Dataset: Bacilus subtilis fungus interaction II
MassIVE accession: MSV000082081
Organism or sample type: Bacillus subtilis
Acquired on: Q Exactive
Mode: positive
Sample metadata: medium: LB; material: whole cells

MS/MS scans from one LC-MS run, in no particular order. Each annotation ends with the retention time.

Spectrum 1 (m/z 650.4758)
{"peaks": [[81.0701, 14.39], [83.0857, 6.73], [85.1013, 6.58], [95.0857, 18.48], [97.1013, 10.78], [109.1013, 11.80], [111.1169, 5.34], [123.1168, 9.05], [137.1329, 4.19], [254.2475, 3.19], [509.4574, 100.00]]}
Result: Level 3: PE 29:0 | C34H68NO8P | [M+H]+. It comes off at 5.5 min.
Peaks:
81.0701: C6H9+
83.0857: C6H11+
85.1013: C6H13+
95.0857: C7H11+
97.1013: C7H13+
109.1013: C8H13+
111.1169: C8H15+
123.1168: C9H15+
137.1329: C10H17+
509.4574: C32H61O4+

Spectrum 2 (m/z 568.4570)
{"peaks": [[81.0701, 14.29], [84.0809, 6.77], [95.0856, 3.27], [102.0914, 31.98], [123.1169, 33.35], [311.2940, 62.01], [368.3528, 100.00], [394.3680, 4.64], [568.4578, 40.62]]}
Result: Ion C33H62NO6+, likely [M+H]+ of C33H61NO6; structure open. Class: Fatty Acyls. It comes off at 5.7 min.
Peaks:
81.0701: C6H9+
84.0809: C5H10N+
102.0914: C5H12NO+
123.1169: C9H15+
311.2940: C20H39O2+
368.3528: C23H46NO2+
394.3680: C25H48NO2+
568.4578: C33H62NO6+ (precursor)
Ranked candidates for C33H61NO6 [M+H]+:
CCCCCCCCCCCCCCCCCC(=O)OCCN1C(C)(C)CC(OC(=O)CCC(=O)O)CC1(C)C (in silico) (0.22)
not listed (0.78)

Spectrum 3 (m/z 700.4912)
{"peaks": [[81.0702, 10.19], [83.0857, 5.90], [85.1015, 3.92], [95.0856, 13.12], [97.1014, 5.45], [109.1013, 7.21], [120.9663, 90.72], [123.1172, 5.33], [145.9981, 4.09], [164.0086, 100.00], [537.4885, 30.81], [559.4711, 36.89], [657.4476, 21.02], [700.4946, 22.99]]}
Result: Ion C36H72NNaO8P+, likely [M+Na]+ of C36H72NO8P; structure open. Class: Glycerophospholipids. It comes off at 5.6 min.
Peaks:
81.0702: C6H9+
83.0857: C6H11+
95.0856: C7H11+
97.1014: C7H13+
109.1013: C8H13+
123.1172: C9H15+
145.9981: C2H6NNaO3P+
164.0086: C2H8NNaO4P+
559.4711: C34H64NaO4+
657.4476: C34H67NaO8P+ (loss of C2H5N)
700.4946: C36H72NNaO8P+ (precursor)

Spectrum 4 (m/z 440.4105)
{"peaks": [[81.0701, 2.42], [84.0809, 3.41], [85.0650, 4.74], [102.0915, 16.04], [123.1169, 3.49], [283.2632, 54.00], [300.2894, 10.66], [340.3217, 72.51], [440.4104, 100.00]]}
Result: Ion C27H54NO3+, likely [M+H]+ of C27H53NO3; structure open. Class: Fatty Acyls. It comes off at 5.4 min.
Peaks:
84.0809: C5H10N+
85.0650: C5H9O+
102.0915: C5H12NO+
123.1169: C9H15+
283.2632: C18H35O2+
300.2894: C18H38NO2+
340.3217: C21H42NO2+
440.4104: C27H54NO3+ (precursor)
Ranked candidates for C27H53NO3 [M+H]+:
CCCCCCCCCCCCCCCC(=O)OCCN1C(C)(C)CC(O)CC1(C)C (in silico) (0.20)
not listed (0.80)

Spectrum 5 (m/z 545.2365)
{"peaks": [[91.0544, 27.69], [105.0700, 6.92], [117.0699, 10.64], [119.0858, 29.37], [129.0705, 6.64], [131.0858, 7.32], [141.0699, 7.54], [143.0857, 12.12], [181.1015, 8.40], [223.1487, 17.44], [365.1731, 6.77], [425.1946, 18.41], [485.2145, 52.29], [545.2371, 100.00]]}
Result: Ion C27H38NaO10+, likely [M+Na]+ of C27H38O10; structure open. It comes off at 5.1 min.
Peaks:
91.0544: C7H7+
105.0700: C8H9+
117.0699: C9H9+
119.0858: C9H11+
129.0705: C10H9+
131.0858: C10H11+
141.0699: C11H9+
143.0857: C11H11+
181.1015: C14H13+
223.1487: C17H19+
365.1731: C21H26NaO4+
485.2145: C25H34NaO8+ (loss of C2H4O2)
545.2371: C27H38NaO10+ (precursor)

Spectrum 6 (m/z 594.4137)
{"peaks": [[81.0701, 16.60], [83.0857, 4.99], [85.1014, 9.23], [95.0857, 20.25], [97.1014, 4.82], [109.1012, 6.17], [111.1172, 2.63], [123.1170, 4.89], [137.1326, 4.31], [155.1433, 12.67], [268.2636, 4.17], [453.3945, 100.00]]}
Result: Level 3: PE 25:0 | C30H60NO8P | [M+H]+. Sum composition; the individual chains are not resolved. It comes off at 5.4 min.
Peaks:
81.0701: C6H9+
83.0857: C6H11+
85.1014: C6H13+
95.0857: C7H11+
97.1014: C7H13+
109.1012: C8H13+
123.1170: C9H15+
137.1326: C10H17+
155.1433: C10H19O+
268.2636: C17H34NO+
453.3945: C28H53O4+

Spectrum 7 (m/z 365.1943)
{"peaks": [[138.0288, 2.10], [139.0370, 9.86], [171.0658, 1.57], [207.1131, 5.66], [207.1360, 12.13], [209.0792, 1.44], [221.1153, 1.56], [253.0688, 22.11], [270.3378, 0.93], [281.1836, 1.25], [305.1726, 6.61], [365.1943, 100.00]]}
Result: Ion C18H30NaO6+, likely [M+Na]+ of C18H30O6; structure open. It comes off at 5.2 min.
Peaks:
139.0370: C5H8NaO3+
171.0658: C8H11O4+
207.1360: C11H20NaO2+
209.0792: C9H14NaO4+
221.1153: C11H18NaO3+
253.0688: C10H14NaO6+
305.1726: C16H26NaO4+ (loss of C2H4O2)
365.1943: C18H30NaO6+ (precursor)

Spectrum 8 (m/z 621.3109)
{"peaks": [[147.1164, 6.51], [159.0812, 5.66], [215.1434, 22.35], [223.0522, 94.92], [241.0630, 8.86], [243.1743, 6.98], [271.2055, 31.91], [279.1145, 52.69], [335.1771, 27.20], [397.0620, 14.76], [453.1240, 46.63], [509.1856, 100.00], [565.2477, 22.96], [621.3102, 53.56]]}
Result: Ion C33H51O7P2+, likely [M+H]+ of C33H50O7P2; structure open. Class: Benzene and substituted derivatives. It comes off at 5.9 min.
Peaks:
147.1164: C11H15+
159.0812: C11H11O+
215.1434: C15H19O+
223.0522: C11H12O3P+
241.0630: C11H14O4P+
243.1743: C17H23O+
271.2055: C19H27O+
279.1145: C15H20O3P+
397.0620: C17H19O7P2+
453.1240: C21H27O7P2+
509.1856: C25H35O7P2+
565.2477: C29H43O7P2+ (loss of C4H8)
621.3102: C33H51O7P2+ (precursor)
Ranked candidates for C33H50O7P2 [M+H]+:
CC(C)(C)c1ccc(OP2OCC3(CO2)COP(=O)(Oc2ccc(C(C)(C)C)cc2C(C)(C)C)OC3)c(C(C)(C)C)c1 (0.30)
CC(C)(C)c1ccc(OP2(=O)OCC3(CO2)COP(=O)(c2ccc(C(C)(C)C)cc2C(C)(C)C)OC3)c(C(C)(C)C)c1 (in silico) (0.04)
not listed (0.66)

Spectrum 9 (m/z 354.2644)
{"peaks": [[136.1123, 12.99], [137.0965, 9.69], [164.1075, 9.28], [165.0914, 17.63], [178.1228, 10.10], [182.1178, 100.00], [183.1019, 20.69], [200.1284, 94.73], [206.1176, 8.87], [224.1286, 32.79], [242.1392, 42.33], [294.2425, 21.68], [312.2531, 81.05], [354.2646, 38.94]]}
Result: Ion formula C20H36NO4+; adduct and structure open. It comes off at 5.2 min.
Peaks:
136.1123: C9H14N+
137.0965: C9H13O+
164.1075: C10H14NO+
165.0914: C10H13O2+
178.1228: C11H16NO+
182.1178: C10H16NO2+
183.1019: C10H15O3+
200.1284: C10H18NO3+
224.1286: C12H18NO3+
242.1392: C12H20NO4+
294.2425: C18H32NO2+ (loss of C2H4O2)
312.2531: C18H34NO3+ (loss of C2H2O)
354.2646: C20H36NO4+ (precursor)

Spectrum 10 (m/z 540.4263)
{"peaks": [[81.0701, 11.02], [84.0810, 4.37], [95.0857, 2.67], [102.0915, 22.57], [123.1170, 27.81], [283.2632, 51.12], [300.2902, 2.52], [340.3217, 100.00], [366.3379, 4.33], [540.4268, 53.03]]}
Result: Ion C31H58NO6+, likely [M+H]+ of C31H57NO6; structure open. Class: Fatty Acyls. It comes off at 5.4 min.
Peaks:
81.0701: C6H9+
84.0810: C5H10N+
102.0915: C5H12NO+
123.1170: C9H15+
283.2632: C18H35O2+
340.3217: C21H42NO2+
366.3379: C23H44NO2+
540.4268: C31H58NO6+ (precursor)
Ranked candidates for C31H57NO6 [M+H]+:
CCCCCCCCCCCCCCCC(=O)OCCN1C(C)(C)CC(OC(=O)CCC(=O)O)CC1(C)C (in silico) (0.23)
not listed (0.77)

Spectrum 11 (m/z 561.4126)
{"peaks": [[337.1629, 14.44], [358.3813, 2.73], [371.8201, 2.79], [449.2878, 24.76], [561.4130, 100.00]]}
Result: Ion formula C32H58NaO6+; adduct and structure open. It comes off at 6.8 min.
Peaks:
337.1629: C16H26NaO6+
449.2878: C24H42NaO6+
561.4130: C32H58NaO6+ (precursor)
Ranked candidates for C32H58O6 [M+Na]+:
trioctyl pent-3-ene-1,2,5-tricarboxylate, CCCCCCCCOC(=O)CC=CC(CC(=O)OCCCCCCCC)C(=O)OCCCCCCCC (0.15)
not listed (0.85)

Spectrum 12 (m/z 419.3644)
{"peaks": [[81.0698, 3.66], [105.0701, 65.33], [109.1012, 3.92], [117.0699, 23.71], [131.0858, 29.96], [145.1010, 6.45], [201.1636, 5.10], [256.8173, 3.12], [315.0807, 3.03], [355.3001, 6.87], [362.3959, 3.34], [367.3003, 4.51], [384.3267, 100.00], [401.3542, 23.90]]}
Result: Ion C26H47N2O2+, likely [M+H]+ of C26H46N2O2; structure open. It comes off at 4.8 min.
Peaks:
105.0701: C8H9+
117.0699: C9H9+
131.0858: C10H11+
145.1010: C11H13+
201.1636: C15H21+
355.3001: C25H39O+ (loss of CH8N2O)
384.3267: C26H42NO+ (loss of H2O + NH3)
401.3542: C26H45N2O+ (loss of H2O)

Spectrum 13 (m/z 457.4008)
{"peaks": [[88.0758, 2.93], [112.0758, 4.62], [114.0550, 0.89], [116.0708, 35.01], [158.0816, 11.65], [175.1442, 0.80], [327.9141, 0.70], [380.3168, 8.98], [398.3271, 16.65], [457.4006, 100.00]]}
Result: Ion formula C26H53N2O4+; adduct and structure open. It comes off at 5.1 min.
Peaks:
88.0758: C4H10NO+
112.0758: C6H10NO+
116.0708: C5H10NO2+
158.0816: C7H12NO3+
380.3168: C23H42NO3+ (loss of C3H11NO)
398.3271: C23H44NO4+ (loss of C3H9N)
457.4006: C26H53N2O4+ (precursor)

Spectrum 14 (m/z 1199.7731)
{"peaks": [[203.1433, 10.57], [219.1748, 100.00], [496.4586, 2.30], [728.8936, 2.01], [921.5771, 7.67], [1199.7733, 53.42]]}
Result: [M+Na]+ of C73H108O12: Antioxidant 1010, CC(C)(C)c1cc(CCC(=O)OCC(COC(=O)CCc2cc(C(C)(C)C)c(O)c(C(C)(C)C)c2)(COC(=O)CCc2cc(C(C)(C)C)c(O)c(C(C)(C)C)c2)COC(=O)CCc2cc(C(C)(C)C)c(O)c(C(C)(C)C)c2)cc(C(C)(C)C)c1O. It comes off at 6.8 min.
Peaks:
203.1433: C14H19O+
219.1748: C15H23O+ (piece *Cc1cc(C(C)(C)C)c(O)c(C(C)(C)C)c1)
921.5771: C54H81O12+
1199.7733: C73H108NaO12+ (precursor)
Ranked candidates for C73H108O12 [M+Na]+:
Antioxidant 1010, CC(C)(C)c1cc(CCC(=O)OCC(COC(=O)CCc2cc(C(C)(C)C)c(O)c(C(C)(C)C)c2)(COC(=O)CCc2cc(C(C)(C)C)c(O)c(C(C)(C)C)c2)COC(=O)CCc2cc(C(C)(C)C)c(O)c(C(C)(C)C)c2)cc(C(C)(C)C)c1O (0.93)
not listed (0.07)

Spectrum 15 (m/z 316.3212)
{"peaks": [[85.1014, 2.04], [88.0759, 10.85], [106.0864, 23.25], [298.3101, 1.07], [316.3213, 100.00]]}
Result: Ion formula C19H42NO2+; adduct and structure open. It comes off at 5.0 min.
Peaks:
85.1014: C6H13+
298.3101: C19H40NO+ (loss of H2O)
316.3213: C19H42NO2+ (precursor)

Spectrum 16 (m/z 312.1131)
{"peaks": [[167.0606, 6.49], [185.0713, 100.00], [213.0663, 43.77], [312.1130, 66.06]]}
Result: Ion C20H14N3O+, likely [M+H]+ of C20H13N3O; structure open. It comes off at 4.9 min.
Peaks:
167.0606: C11H7N2+
185.0713: C11H9N2O+
312.1130: C20H14N3O+ (precursor)
Ranked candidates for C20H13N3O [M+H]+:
(1H-Indol-3-yl)(9H-pyrido[3,4-b]indol-1-yl)methanone, O=C(c1c[nH]c2ccccc12)c1nccc2c1[nH]c1ccccc12 (0.16)
Marinoquinoline F, O=C(c1c[nH]c2ccccc12)c1nc2ccccc2c2cc[nH]c12 (0.10)
not listed (0.74)

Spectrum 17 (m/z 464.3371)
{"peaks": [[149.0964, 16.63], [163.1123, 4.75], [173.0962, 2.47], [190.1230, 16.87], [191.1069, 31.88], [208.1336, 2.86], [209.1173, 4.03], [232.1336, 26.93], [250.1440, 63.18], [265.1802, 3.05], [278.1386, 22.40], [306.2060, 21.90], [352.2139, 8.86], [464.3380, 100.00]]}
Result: Ion formula C27H46NO5+; adduct and structure open. It comes off at 5.8 min.
Peaks:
149.0964: C10H13O+
163.1123: C11H15O+
190.1230: C12H16NO+
191.1069: C12H15O2+
208.1336: C12H18NO2+
209.1173: C12H17O3+
232.1336: C14H18NO2+
250.1440: C14H20NO3+
265.1802: C16H25O3+
278.1386: C15H20NO4+
306.2060: C18H28NO3+
352.2139: C19H30NO5+
464.3380: C27H46NO5+ (precursor)
